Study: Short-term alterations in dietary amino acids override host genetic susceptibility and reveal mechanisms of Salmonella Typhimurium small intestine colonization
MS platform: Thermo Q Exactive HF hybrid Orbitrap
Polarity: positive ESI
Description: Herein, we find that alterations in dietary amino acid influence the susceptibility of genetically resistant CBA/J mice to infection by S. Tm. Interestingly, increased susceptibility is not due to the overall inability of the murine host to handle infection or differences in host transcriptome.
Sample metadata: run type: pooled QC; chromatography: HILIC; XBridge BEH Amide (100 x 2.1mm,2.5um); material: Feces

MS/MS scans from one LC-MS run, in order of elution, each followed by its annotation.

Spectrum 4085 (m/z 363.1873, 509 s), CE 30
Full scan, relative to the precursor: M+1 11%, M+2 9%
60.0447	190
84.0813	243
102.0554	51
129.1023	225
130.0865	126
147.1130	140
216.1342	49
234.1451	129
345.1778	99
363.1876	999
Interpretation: Likely formula C14H26N4O7 ([M+H]+, ion C14H27N4O7+). Confidence 0.97.
Peaks:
  60.0447 = C2H6NO+
  84.0813 = C5H10N+
  102.0554 = C4H8NO2+
  129.1023 = C6H13N2O+
  130.0865 = C6H12NO2+
  147.1130 = C6H15N2O2+
  216.1342 = C9H18N3O3+
  234.1451 = C9H20N3O4+
  345.1778 = C14H25N4O6+
  363.1876 = C14H27N4O7+ precursor

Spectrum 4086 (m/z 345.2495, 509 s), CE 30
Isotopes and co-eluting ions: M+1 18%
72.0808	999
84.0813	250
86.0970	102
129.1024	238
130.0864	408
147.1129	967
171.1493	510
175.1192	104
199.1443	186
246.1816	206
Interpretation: No confident match or formula.

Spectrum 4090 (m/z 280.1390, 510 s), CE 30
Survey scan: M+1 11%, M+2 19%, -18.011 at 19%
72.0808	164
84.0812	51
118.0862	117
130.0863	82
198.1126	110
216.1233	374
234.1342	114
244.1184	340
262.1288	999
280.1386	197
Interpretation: Level 3: related to the [M+H]+ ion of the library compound, CC(C)CC(NC(C=O)C(O)C(O)C(O)CO)C(=O)O, with -CH2 (-14.0157 Da). So [M+H]+ of C11H21NO7. Suggests one CH2 fewer (demethylated form or lower homolog). The scaffold is a hypothesis.
Peaks:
  72.0808 = C4H10N+
  118.0862 = C5H12NO2+
  198.1126 = C10H16NO3+
  216.1233 = C10H18NO4+
  234.1342 = C10H20NO5+
  244.1184 = C11H18NO5+
  262.1288 = C11H20NO6+
  280.1386 = C11H22NO7+ precursor

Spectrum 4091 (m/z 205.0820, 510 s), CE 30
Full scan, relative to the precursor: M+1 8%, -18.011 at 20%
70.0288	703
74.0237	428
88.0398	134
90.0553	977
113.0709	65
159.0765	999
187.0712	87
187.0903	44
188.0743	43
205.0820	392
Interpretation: Likely formula C7H12N2O5 ([M+H]+, ion C7H13N2O5+). Confidence 0.96.
Chance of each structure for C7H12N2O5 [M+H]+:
  beta-aspartyl-alanine, CC(NC(=O)CC(N)C(=O)O)C(=O)O, p=0.38
  aspartylalanine, CC(NC(=O)C(N)CC(=O)O)C(=O)O, p=0.14
  Ala-asp, CC(N)C(=O)NC(CC(=O)O)C(=O)O, p=0.03
  none of these, p=0.45
Peaks:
  70.0288 = C3H4NO+
  74.0237 = C2H4NO2+
  88.0398 = C3H6NO2+
  90.0553 = C3H8NO2+
  113.0709 = C5H9N2O+
  159.0765 = C6H11N2O3+
  187.0712 = C7H11N2O4+
  205.0820 = C7H13N2O5+ precursor

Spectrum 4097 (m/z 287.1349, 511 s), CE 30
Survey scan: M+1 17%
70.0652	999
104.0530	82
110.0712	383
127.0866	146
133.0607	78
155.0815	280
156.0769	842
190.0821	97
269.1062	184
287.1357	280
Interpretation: Ion formula probably C11H19N4O5+. Confidence 0.78.
Chance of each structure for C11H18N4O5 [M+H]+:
  NCC(=O)N1CCCC1C(=O)NCC(=O)NCC(=O)O, p=0.08
  NCC(=O)NCC(=O)N1CCCC1C(=O)NCC(=O)O, p=0.08
  Pro-Gly-Asn, NC(=O)CC(NC(=O)CNC(=O)C1CCCN1)C(=O)O, p=0.05
  O=C(O)CNC(=O)CNC(=O)CNC(=O)C1CCCN1 (in silico), p=0.04
  none of these, p=0.75
Peaks:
  70.0652 = C4H8N+
  110.0712 = C5H8N3+
  127.0866 = C6H11N2O+
  133.0607 = C4H9N2O3+
  155.0815 = C7H11N2O2+
  156.0769 = C6H10N3O2+
  190.0821 = C6H12N3O4+
  287.1357 = C11H19N4O5+ precursor

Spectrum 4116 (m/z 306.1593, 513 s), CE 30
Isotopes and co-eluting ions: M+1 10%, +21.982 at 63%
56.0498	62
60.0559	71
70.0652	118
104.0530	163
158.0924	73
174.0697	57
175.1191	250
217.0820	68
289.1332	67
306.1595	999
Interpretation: Likely formula C11H23N5O3S ([M+H]+, ion C11H24N5O3S+). Confidence 0.91.
Chance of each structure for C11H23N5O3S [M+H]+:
  methionylarginine, CSCCC(N)C(=O)NC(CCCNC(=N)N)C(=O)O, p=0.19
  Arginylmethionine, CSCCC(NC(=O)C(N)CCCNC(=N)N)C(=O)O, p=0.10
  none of these, p=0.71
Peaks:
  56.0498 = C3H6N+
  70.0652 = C4H8N+
  104.0530 = C4H10NS+
  158.0924 = C6H12N3O2+
  174.0697 = C6H12N3OS+
  175.1191 = C6H15N4O2+
  289.1332 = C11H21N4O3S+
  306.1595 = C11H24N5O3S+ precursor

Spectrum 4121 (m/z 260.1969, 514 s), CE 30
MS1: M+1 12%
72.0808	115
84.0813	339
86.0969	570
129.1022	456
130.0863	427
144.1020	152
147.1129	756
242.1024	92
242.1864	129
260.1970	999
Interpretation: The ion is C12H26N3O3+. May be an in-source fragment. Confidence 1.00.
Peaks:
  72.0808 = C4H10N+
  84.0813 = C5H10N+
  86.0969 = C5H12N+
  129.1022 = C6H13N2O+
  130.0863 = C6H12NO2+
  144.1020 = C7H14NO2+
  147.1129 = C6H15N2O2+
  242.1864 = C12H24N3O2+
  260.1970 = C12H26N3O3+ precursor

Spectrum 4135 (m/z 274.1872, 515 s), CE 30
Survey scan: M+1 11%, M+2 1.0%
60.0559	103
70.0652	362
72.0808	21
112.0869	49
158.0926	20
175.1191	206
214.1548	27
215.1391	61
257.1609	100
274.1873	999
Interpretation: Likely formula C11H23N5O3 ([M+H]+, ion C11H24N5O3+). Confidence 0.99.
Chance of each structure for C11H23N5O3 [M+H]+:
  Arg-Val, CC(C)C(NC(=O)C(N)CCCNC(=N)N)C(=O)O, p=0.20
  none of these, p=0.80
Peaks:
  70.0652 = C4H8N+
  72.0808 = C4H10N+
  112.0869 = C5H10N3+
  158.0926 = C6H12N3O2+
  175.1191 = C6H15N4O2+
  214.1548 = C10H20N3O2+
  215.1391 = C10H19N2O3+
  257.1609 = C11H21N4O3+
  274.1873 = C11H24N5O3+ precursor

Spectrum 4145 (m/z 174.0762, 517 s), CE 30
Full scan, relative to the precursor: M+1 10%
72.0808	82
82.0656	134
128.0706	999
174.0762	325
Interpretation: Likely formula C7H11NO4 ([M+H]+, ion C7H12NO4+). Likely class: Carboxylic acids and derivatives. Confidence 0.97.
Peaks:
  72.0808 = C4H10N+
  82.0656 = C5H8N+
  128.0706 = C6H10NO2+
  174.0762 = C7H12NO4+ precursor

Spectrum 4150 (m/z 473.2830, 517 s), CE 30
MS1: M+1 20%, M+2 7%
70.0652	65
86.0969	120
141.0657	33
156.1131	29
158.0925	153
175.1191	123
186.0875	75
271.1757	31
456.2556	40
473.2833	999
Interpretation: Likely formula C19H36N8O6 ([M+H]+, ion C19H37N8O6+). Likely class: Polypeptides. Confidence 0.99.
Peaks:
  70.0652 = C4H8N+
  86.0969 = C5H12N+
  141.0657 = C6H9N2O2+
  156.1131 = C7H14N3O+
  158.0925 = C6H12N3O2+
  175.1191 = C6H15N4O2+
  186.0875 = C7H12N3O3+
  271.1757 = C10H21N7O2+•
  456.2556 = C19H34N7O6+
  473.2833 = C19H37N8O6+ precursor

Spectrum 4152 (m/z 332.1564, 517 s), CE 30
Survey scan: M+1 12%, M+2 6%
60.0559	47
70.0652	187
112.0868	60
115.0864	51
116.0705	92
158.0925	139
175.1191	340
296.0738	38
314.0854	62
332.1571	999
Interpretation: Likely formula C12H21N5O6 ([M+H]+, ion C12H22N5O6+). Confidence 0.97.
Peaks:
  70.0652 = C4H8N+
  112.0868 = C5H10N3+
  115.0864 = C5H11N2O+
  116.0705 = C5H10NO2+
  158.0925 = C6H12N3O2+
  175.1191 = C6H15N4O2+
  332.1571 = C12H22N5O6+ precursor

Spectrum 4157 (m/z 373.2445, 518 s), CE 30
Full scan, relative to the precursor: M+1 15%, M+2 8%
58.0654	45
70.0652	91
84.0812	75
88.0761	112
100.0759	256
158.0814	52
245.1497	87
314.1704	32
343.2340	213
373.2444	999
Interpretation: The ion is C17H33N4O5+. Confidence 0.93.
Peaks:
  58.0654 = C3H8N+
  70.0652 = C4H8N+
  84.0812 = C5H10N+
  88.0761 = C4H10NO+
  100.0759 = C5H10NO+
  158.0814 = C7H12NO3+
  245.1497 = C11H21N2O4+
  314.1704 = C14H24N3O5+
  343.2340 = C16H31N4O4+
  373.2444 = C17H33N4O5+ precursor

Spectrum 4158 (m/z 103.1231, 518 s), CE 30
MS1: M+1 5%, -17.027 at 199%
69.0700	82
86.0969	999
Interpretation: The ion is C5H15N2+. May be an in-source fragment. Confidence 1.00.
Peaks:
  86.0969 = C5H12N+

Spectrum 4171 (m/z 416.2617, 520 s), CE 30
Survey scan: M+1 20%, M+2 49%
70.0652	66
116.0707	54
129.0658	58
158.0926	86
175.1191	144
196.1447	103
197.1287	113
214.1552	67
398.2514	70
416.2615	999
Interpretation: The ion is C17H34N7O5+. Confidence 0.99.
Peaks:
  70.0652 = C4H8N+
  116.0707 = C5H10NO2+
  129.0658 = C5H9N2O2+
  158.0926 = C6H12N3O2+
  175.1191 = C6H15N4O2+
  196.1447 = C10H18N3O+
  197.1287 = C10H17N2O2+
  214.1552 = C10H20N3O2+
  398.2514 = C17H32N7O4+
  416.2615 = C17H34N7O5+ precursor

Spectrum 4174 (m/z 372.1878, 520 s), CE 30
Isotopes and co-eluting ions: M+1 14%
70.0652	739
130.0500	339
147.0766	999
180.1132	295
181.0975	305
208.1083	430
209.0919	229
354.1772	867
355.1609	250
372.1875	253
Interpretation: Likely formula C15H25N5O6 ([M+H]+, ion C15H26N5O6+). Confidence 0.98.
Chance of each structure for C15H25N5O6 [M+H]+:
  Gln-Gln-Pro, NC(=O)CCC(N)C(=O)NC(CCC(N)=O)C(=O)N1CCCC1C(=O)O, p=0.14
  Gln-Pro-Gln, NC(=O)CCC(N)C(=O)N1CCCC1C(=O)NC(CCC(N)=O)C(=O)O, p=0.04
  none of these, p=0.82
Peaks:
  70.0652 = C4H8N+
  130.0500 = C5H8NO3+
  147.0766 = C5H11N2O3+
  180.1132 = C9H14N3O+
  181.0975 = C9H13N2O2+
  208.1083 = C10H14N3O2+
  209.0919 = C10H13N2O3+
  354.1772 = C15H24N5O5+
  355.1609 = C15H23N4O6+
  372.1875 = C15H26N5O6+ precursor

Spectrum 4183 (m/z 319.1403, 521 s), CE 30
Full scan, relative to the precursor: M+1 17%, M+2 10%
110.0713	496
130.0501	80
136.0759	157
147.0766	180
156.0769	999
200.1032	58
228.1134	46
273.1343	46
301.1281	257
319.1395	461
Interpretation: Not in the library, but it fragments like Ser-His (NC(CO)C(=O)NC(Cc1cnc[nH]1)C(=O)O) offset by +76.0313 = +C6H4. So [M+H]+ of C15H18N4O4. The link is tentative.
Peaks:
  110.0713 = C5H8N3+
  136.0759 = C8H10NO+
  156.0769 = C6H10N3O2+
  228.1134 = C13H14N3O+
  273.1343 = C14H17N4O2+
  319.1395 = C15H19N4O4+ precursor

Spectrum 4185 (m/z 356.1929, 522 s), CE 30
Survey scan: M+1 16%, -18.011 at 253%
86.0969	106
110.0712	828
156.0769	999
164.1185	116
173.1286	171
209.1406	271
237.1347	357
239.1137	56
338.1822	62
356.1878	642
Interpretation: Unassigned.

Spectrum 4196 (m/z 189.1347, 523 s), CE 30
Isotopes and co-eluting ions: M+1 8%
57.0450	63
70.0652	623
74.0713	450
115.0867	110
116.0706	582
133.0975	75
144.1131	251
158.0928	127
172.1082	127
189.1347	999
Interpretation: Putatively Targinine (C7H16N4O2, [M+H]+): CN=C(N)NCCCC(N)C(=O)O.
Peaks:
  57.0450 = C2H5N2+
  70.0652 = C4H8N+
  115.0867 = C5H11N2O+
  116.0706 = C5H10NO2+
  133.0975 = C5H13N2O2+
  144.1131 = C6H14N3O+
  158.0928 = C6H12N3O2+
  172.1082 = C7H14N3O2+
  189.1347 = C7H17N4O2+ precursor

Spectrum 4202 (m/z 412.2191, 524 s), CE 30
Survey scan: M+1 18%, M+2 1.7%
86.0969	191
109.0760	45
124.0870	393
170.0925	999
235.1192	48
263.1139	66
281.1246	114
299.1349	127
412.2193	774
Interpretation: Likely formula C18H29N5O6 ([M+H]+, ion C18H30N5O6+). Confidence 0.94.
Chance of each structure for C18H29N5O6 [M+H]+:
  CCC(C)C(N)C(=O)NC(CCC(=O)O)C(=O)NC(Cc1cn(C)cn1)C(=O)O (in silico), p=0.08
  CC(C)CC(N)C(=O)NC(CCC(=O)O)C(=O)NC(Cc1cn(C)cn1)C(=O)O (in silico), p=0.06
  none of these, p=0.86
Peaks:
  86.0969 = C5H12N+
  109.0760 = C6H9N2+
  124.0870 = C6H10N3+
  170.0925 = C7H12N3O2+
  235.1192 = C11H15N4O2+
  263.1139 = C12H15N4O3+
  281.1246 = C12H17N4O4+
  299.1349 = C12H19N4O5+
  412.2193 = C18H30N5O6+ precursor

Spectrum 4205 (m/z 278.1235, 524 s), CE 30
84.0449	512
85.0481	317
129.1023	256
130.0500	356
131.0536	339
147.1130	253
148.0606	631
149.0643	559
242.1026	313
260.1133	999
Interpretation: Likely formula C11H19NO7 ([M+H]+, ion C11H20NO7+). Confidence 0.98.
Peaks:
  84.0449 = C4H6NO+
  130.0500 = C5H8NO3+
  148.0606 = C5H10NO4+
  242.1026 = C11H16NO5+
  260.1133 = C11H18NO6+

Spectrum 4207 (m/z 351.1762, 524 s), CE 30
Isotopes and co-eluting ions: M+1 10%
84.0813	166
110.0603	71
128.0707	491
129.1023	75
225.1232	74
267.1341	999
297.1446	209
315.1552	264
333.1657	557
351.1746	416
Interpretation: Likely formula C14H26N2O8 ([M+H]+, ion C14H27N2O8+). Confidence 0.99.
Peaks:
  84.0813 = C5H10N+
  110.0603 = C6H8NO+
  128.0707 = C6H10NO2+
  129.1023 = C6H13N2O+
  225.1232 = C11H17N2O3+
  267.1341 = C13H19N2O4+
  297.1446 = C14H21N2O5+
  315.1552 = C14H23N2O6+
  333.1657 = C14H25N2O7+
  351.1746 = C14H27N2O8+ precursor

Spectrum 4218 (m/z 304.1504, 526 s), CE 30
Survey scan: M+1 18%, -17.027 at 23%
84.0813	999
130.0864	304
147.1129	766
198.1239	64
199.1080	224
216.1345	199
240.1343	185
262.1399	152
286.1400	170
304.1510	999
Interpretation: Likely formula C12H21N3O6 ([M+H]+, ion C12H22N3O6+). Likely class: Carboxylic acids and derivatives. Confidence 0.98.
Peaks:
  84.0813 = C5H10N+
  130.0864 = C6H12NO2+
  147.1129 = C6H15N2O2+
  198.1239 = C9H16N3O2+
  199.1080 = C9H15N2O3+
  216.1345 = C9H18N3O3+
  240.1343 = C11H18N3O3+
  262.1399 = C10H20N3O5+
  286.1400 = C12H20N3O5+
  304.1510 = C12H22N3O6+ precursor

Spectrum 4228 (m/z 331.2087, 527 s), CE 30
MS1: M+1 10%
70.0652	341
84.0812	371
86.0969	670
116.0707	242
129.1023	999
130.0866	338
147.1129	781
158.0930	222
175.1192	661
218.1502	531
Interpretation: Not annotated.

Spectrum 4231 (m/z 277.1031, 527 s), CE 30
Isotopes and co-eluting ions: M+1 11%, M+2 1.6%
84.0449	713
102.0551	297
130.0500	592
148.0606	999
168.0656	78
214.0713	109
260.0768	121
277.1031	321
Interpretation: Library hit: .gamma.-Glutamyl-L-glutamic Acid; C10H16N2O7; [M+H]+; NC(CCC(=O)NC(CCC(=O)O)C(=O)O)C(=O)O.
Peaks:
  84.0449 = C4H6NO+
  102.0551 = C4H8NO2+
  130.0500 = C5H8NO3+
  148.0606 = C5H10NO4+
  168.0656 = C8H10NO3+
  214.0713 = C9H12NO5+
  260.0768 = C10H14NO7+
  277.1031 = C10H17N2O7+ precursor

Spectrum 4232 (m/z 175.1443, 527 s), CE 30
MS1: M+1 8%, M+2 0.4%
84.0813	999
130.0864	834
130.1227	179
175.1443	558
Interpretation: Likely formula C8H18N2O2 ([M+H]+, ion C8H19N2O2+). Confidence 0.81.
Chance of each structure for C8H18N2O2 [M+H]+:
  N6,N6-Dimethyllysine, CN(C)CCCCC(N)C(=O)O, p=0.38
  2-amino-6-(ethylamino)hexanoic acid, CCNCCCCC(N)C(=O)O, p=0.05
  none of these, p=0.57
Peaks:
  84.0813 = C5H10N+
  130.0864 = C6H12NO2+
  130.1227 = C7H16NO+
  175.1443 = C8H19N2O2+ precursor

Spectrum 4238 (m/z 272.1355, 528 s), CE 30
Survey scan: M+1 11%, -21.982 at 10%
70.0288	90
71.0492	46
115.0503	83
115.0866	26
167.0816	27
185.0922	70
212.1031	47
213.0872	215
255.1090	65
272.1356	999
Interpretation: Likely formula C10H17N5O4 ([M+H]+, ion C10H18N5O4+). Confidence 0.97.
Peaks:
  70.0288 = C3H4NO+
  71.0492 = C4H7O+
  115.0503 = C4H7N2O2+
  115.0866 = C5H11N2O+
  167.0816 = C8H11N2O2+
  185.0922 = C8H13N2O3+
  212.1031 = C9H14N3O3+
  213.0872 = C9H13N2O4+
  255.1090 = C10H15N4O4+
  272.1356 = C10H18N5O4+ precursor

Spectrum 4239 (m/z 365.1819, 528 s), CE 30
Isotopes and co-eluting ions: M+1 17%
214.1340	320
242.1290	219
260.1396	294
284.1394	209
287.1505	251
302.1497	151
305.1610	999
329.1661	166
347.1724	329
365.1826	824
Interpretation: Likely formula C17H24N4O5 ([M+H]+, ion C17H25N4O5+). Confidence 0.78.
Peaks:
  214.1340 = C13H16N3+
  242.1290 = C14H16N3O+
  260.1396 = C14H18N3O2+
  284.1394 = C16H18N3O2+
  287.1505 = C15H19N4O2+
  302.1497 = C16H20N3O3+
  305.1610 = C15H21N4O3+
  347.1724 = C17H23N4O4+
  365.1826 = C17H25N4O5+ precursor

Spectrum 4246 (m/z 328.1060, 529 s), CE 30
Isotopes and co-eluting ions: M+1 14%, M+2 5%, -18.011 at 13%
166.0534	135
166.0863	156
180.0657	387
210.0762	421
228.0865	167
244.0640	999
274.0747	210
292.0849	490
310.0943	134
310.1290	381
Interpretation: Likely formula C11H21NO8S ([M+H]+, ion C11H22NO8S+). Confidence 0.92.
Peaks:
  166.0534 = C5H12NO3S+
  166.0863 = C9H12NO2+
  180.0657 = C9H10NO3+
  210.0762 = C10H12NO4+
  228.0865 = C10H14NO5+
  244.0640 = C10H14NO4S+
  274.0747 = C11H16NO5S+
  292.0849 = C11H18NO6S+

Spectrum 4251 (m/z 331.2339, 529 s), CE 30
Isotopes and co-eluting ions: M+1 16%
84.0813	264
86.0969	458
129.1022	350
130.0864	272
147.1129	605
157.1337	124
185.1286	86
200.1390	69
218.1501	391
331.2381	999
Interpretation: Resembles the [M+H]+ spectrum of isoleucylisoleucyllysine (CCC(C)C(N)C(=O)NC(C(=O)NC(CCCCN)C(=O)O)C(C)CC, m/z 373.2809); the precursor differs by -C3H6. Ion C15H31N4O4+, neutral C15H30N4O4. Treat the relationship as a lead only.
Peaks:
  84.0813 = C5H10N+
  86.0969 = C5H12N+
  129.1022 = C6H13N2O+
  130.0864 = C6H12NO2+
  147.1129 = C6H15N2O2+
  157.1337 = C8H17N2O+
  185.1286 = C9H17N2O2+
  200.1390 = C9H18N3O2+
  218.1501 = C9H20N3O3+
  331.2381 = C15H31N4O4+ precursor

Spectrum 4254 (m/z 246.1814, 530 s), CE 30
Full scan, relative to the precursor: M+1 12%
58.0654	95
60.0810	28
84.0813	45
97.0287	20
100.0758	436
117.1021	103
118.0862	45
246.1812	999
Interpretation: Likely formula C11H24N3O3 ([M]+, ion C11H24N3O3+). Likely class: Carboxylic acids and derivatives. Confidence 0.70.
Chance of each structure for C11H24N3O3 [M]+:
  C[N+](C)(C)CC(=O)NCCCCC(N)C(=O)O, p=0.22
  C[N+](C)(C)CC(=O)NC(CCCCN)C(=O)O (in silico), p=0.12
  none of these, p=0.66
Peaks:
  58.0654 = C3H8N+
  60.0810 = C3H10N+
  84.0813 = C5H10N+
  97.0287 = C5H5O2+
  100.0758 = C5H10NO+
  117.1021 = C5H13N2O+
  118.0862 = C5H12NO2+
  246.1812 = C11H24N3O3+ precursor

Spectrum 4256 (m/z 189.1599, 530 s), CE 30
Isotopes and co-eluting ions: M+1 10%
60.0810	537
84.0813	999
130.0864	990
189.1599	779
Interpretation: The ion is C9H21N2O2+. Confidence 1.00.
Peaks:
  60.0810 = C3H10N+
  84.0813 = C5H10N+
  130.0864 = C6H12NO2+
  189.1599 = C9H21N2O2+ precursor

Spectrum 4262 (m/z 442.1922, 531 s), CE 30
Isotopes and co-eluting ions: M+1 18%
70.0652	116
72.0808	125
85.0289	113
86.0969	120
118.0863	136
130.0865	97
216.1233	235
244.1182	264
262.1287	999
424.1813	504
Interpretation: The ion is C17H32NO12+. Confidence 1.00.
Peaks:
  70.0652 = C4H8N+
  72.0808 = C4H10N+
  85.0289 = C4H5O2+
  86.0969 = C5H12N+
  118.0863 = C5H12NO2+
  130.0865 = C6H12NO2+
  216.1233 = C10H18NO4+
  244.1182 = C11H18NO5+
  262.1287 = C11H20NO6+
  424.1813 = C17H30NO11+

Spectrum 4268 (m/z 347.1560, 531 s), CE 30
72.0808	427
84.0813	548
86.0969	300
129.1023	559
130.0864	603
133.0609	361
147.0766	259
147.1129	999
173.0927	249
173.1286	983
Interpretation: Likely formula C13H22N4O7 ([M+H]+, ion C13H23N4O7+). Confidence 0.99.
Peaks:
  72.0808 = C4H10N+
  84.0813 = C5H10N+
  86.0969 = C5H12N+
  129.1023 = C6H13N2O+
  130.0864 = C6H12NO2+
  133.0609 = C4H9N2O3+
  147.0766 = C5H11N2O3+
  147.1129 = C6H15N2O2+
  173.0927 = C7H13N2O3+
  173.1286 = C8H17N2O2+

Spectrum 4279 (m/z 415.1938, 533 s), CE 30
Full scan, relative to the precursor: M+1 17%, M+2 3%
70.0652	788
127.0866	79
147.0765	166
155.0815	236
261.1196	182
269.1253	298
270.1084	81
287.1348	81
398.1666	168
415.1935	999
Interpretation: Likely formula C16H26N6O7 ([M+H]+, ion C16H27N6O7+). Confidence 1.00.
Chance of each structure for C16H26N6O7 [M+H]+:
  NC(=O)CCC(NC(=O)C(CC(N)=O)NC(=O)CNC(=O)C1CCCN1)C(=O)O (in silico), p=0.20
  none of these, p=0.80
Peaks:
  70.0652 = C4H8N+
  127.0866 = C6H11N2O+
  147.0765 = C5H11N2O3+
  155.0815 = C7H11N2O2+
  261.1196 = C9H17N4O5+
  269.1253 = C11H17N4O4+
  270.1084 = C11H16N3O5+
  287.1348 = C11H19N4O5+
  398.1666 = C16H24N5O7+
  415.1935 = C16H27N6O7+ precursor

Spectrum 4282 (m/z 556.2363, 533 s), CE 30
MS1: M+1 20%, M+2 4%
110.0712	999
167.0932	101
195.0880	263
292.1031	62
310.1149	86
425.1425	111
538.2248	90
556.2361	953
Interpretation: Likely formula C22H33N7O10 ([M+H]+, ion C22H34N7O10+). Confidence 0.98.
Chance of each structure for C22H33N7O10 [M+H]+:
  CC(C)CC(NC(=O)C(CC(=O)O)NC(=O)C(CC(=O)O)NC(=O)CNC(=O)C(N)Cc1cnc[nH]1)C(=O)O (in silico), p=0.08
  CCC(C)C(NC(=O)C(CC(=O)O)NC(=O)C(CC(=O)O)NC(=O)CNC(=O)C(N)Cc1cnc[nH]1)C(=O)O (in silico), p=0.06
  none of these, p=0.86
Peaks:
  110.0712 = C5H8N3+
  167.0932 = C7H11N4O+
  195.0880 = C8H11N4O2+
  292.1031 = C11H18NO8+
  310.1149 = C12H16N5O5+
  425.1425 = C16H21N6O8+
  538.2248 = C22H32N7O9+
  556.2361 = C22H34N7O10+ precursor

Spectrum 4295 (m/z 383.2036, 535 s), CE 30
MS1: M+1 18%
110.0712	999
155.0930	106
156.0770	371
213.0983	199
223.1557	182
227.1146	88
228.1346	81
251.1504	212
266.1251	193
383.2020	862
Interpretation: Ion formula probably C16H27N6O5+. Confidence 0.62.
Chance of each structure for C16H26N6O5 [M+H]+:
  CC(C)CC(NC(=O)C(N)Cc1cnc[nH]1)C(=O)NC(CC(N)=O)C(=O)O, p=0.12
  CC(C)C(NC(=O)C(CCC(N)=O)NC(=O)C(N)Cc1cnc[nH]1)C(=O)O, p=0.09
  none of these, p=0.79
Peaks:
  110.0712 = C5H8N3+
  155.0930 = C6H11N4O+
  156.0770 = C6H10N3O2+
  213.0983 = C8H13N4O3+
  223.1557 = C11H19N4O+
  227.1146 = C9H15N4O3+
  228.1346 = C10H18N3O3+
  251.1504 = C12H19N4O2+
  266.1251 = C11H16N5O3+
  383.2020 = C16H27N6O5+ precursor

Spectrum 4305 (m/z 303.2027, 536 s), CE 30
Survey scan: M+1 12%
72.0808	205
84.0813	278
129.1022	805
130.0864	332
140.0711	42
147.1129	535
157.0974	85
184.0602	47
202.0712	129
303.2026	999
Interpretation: Likely formula C13H26N4O4 ([M+H]+, ion C13H27N4O4+). Confidence 0.99.
Chance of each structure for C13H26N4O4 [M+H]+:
  glycylvalyllysine, CC(C)C(NC(=O)CN)C(=O)NC(CCCCN)C(=O)O, p=0.48
  none of these, p=0.52
Peaks:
  72.0808 = C4H10N+
  84.0813 = C5H10N+
  129.1022 = C6H13N2O+
  130.0864 = C6H12NO2+
  140.0711 = C7H10NO2+
  147.1129 = C6H15N2O2+
  157.0974 = C7H13N2O2+
  303.2026 = C13H27N4O4+ precursor

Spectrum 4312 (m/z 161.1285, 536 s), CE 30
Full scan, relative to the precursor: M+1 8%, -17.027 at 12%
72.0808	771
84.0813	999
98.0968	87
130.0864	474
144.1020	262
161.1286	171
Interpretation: The ion is C7H17N2O2+. Confidence 1.00.
Peaks:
  72.0808 = C4H10N+
  84.0813 = C5H10N+
  98.0968 = C6H12N+
  130.0864 = C6H12NO2+
  144.1020 = C7H14NO2+
  161.1286 = C7H17N2O2+ precursor
